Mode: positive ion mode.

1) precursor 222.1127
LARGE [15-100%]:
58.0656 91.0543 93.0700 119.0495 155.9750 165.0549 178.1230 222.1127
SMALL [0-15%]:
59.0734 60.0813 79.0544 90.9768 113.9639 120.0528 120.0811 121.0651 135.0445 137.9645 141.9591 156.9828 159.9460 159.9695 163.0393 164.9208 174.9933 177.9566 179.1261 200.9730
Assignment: The ion is C12H16NO3+. Confidence 1.00. RT 0.7 min.
Assigned peaks: 58.0656 = C3H8N+; 60.0813 = C3H10N+; 79.0544 = C6H7+; 91.0543 = C7H7+; 93.0700 = C7H9+; 119.0495 = C8H7O+; 120.0811 = C8H10N+; 121.0651 = C8H9O+; 135.0445 = C8H7O2+ (C4H9NO lost); 163.0393 = C9H7O3+ (C3H9N lost); 165.0549 = C9H9O3+ (C3H7N lost); 178.1230 = C11H16NO+ (CO2 lost); 222.1127 = precursor

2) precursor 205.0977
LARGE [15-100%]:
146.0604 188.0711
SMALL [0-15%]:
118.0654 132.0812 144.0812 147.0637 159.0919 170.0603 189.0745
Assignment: [M+H]+ of Tryptophan (C11H12N2O2); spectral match. NC(Cc1c[nH]c2ccccc12)C(=O)O The spectrum does not separate it from O=C(O)CNCc1c[nH]c2ccccc12. Class: Indoles and derivatives. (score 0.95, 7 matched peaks). RT 1.1 min.
Assigned peaks: 118.0654 = C8H8N+ (C3H5NO2 lost); 132.0812 = C9H10N+ (C2H3NO2 lost); 144.0812 = C10H10N+ (CH3NO2 lost); 146.0604 = C9H8NO+ (C2H5NO lost); 159.0919 = C10H11N2+ (CH2O2 lost); 170.0603 = C11H8NO+ (H2O + NH3 lost); 188.0711 = C11H10NO2+ (NH3 lost)

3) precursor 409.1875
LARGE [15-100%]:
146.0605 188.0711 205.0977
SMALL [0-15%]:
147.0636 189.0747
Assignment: The ion is C22H25N4O4+. Likely class: Indoles and derivatives. Confidence 0.99. RT 1.1 min.
Chance of each structure for C11H12N2O2 [2M+H]+: Tryptophan, NC(Cc1c[nH]c2ccccc12)C(=O)O 30%; none of these 70%
Assigned peaks: 146.0605 = C9H8NO+; 188.0711 = C11H10NO2+; 205.0977 = C11H13N2O2+

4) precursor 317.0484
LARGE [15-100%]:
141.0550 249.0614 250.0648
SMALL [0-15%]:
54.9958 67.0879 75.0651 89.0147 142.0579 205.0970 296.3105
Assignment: Not annotated. RT 1.1 min.

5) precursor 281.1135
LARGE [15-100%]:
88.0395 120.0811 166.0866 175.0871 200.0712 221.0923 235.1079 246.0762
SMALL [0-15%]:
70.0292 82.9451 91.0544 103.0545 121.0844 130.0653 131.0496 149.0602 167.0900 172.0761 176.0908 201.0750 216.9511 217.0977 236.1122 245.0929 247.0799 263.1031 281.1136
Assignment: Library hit: Asp-Phe; C13H16N2O5; [M+H]+; NC(CC(=O)O)C(O)=NC(Cc1ccccc1)C(=O)O. Stereochemistry is not determined. Class: Organic acids and derivatives > Carboxylic acids and derivatives. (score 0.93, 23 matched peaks). RT 1.1 min.
Assigned peaks: 70.0292 = C3H4NO+; 88.0395 = C3H6NO2+; 91.0544 = C7H7+ benzyl/tropylium; 103.0545 = C8H7+; 120.0811 = C8H10N+ phenylalanine immonium; 130.0653 = C9H8N+; 131.0496 = C9H7O+; 149.0602 = C9H9O2+; 166.0866 = C9H12NO2+; 172.0761 = C11H10NO+; 175.0871 = C10H11N2O+; 200.0712 = C12H10NO2+ (CH7NO3 lost); 217.0977 = C12H13N2O2+ (CH2O2 + H2O lost); 221.0923 = C11H13N2O3+ (C2H4O2 lost); 235.1079 = C12H15N2O3+ (CH2O2 lost); 245.0929 = C13H13N2O3+ (2 H2O lost); 246.0762 = C13H12NO4+ (H2O + NH3 lost); 263.1031 = C13H15N2O4+ (H2O lost); 281.1136 = precursor

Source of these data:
Organism: Homo sapiens
Mass spectrometer: Q Exactive
Study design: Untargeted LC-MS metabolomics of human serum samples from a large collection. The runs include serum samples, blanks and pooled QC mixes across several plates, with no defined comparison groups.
Sample: material: serum
Project: U19 T1000 Serum Untargeted Metabolomics
Tags: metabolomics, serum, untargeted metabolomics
